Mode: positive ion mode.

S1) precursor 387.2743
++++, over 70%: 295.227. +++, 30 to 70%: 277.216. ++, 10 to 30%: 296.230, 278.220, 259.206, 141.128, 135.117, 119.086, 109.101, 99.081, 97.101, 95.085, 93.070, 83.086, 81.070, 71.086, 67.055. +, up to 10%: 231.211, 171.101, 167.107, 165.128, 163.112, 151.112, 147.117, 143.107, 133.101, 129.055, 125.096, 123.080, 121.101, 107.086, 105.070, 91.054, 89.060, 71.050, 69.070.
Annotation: Likely formula C21H38O6 ([M+H]+, ion C21H39O6+). Eluted at 4.0 min.

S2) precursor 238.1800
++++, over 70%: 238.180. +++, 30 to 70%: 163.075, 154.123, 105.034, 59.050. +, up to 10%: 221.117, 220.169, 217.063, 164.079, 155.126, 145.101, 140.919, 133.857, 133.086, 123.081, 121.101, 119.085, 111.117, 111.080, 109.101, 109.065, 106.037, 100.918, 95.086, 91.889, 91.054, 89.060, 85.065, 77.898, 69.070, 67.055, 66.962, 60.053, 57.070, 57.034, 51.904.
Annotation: Composition C14H24NO2+; not identified further. Eluted at 4.2 min.

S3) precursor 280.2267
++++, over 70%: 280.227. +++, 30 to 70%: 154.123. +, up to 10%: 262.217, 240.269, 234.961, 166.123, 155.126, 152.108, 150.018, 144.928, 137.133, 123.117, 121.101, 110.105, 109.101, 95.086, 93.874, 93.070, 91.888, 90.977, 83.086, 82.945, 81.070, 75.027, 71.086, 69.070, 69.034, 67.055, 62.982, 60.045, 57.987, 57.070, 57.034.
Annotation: Fragment formulas: 154.123 C9H16NO+, 109.101 C8H13+. Composition C17H30NO2+; not identified further. Eluted at 5.2 min.

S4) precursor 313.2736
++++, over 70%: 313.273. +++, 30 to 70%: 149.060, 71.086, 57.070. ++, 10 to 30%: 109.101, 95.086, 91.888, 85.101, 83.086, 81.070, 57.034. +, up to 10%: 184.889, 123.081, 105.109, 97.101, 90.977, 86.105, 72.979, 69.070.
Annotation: Fragments: 95.086 C7H11+, 71.086 C5H11+, 57.070 C4H9+. Composition C19H37O3+; not identified further. Class: Glycerolipids. Eluted at 6.6 min.

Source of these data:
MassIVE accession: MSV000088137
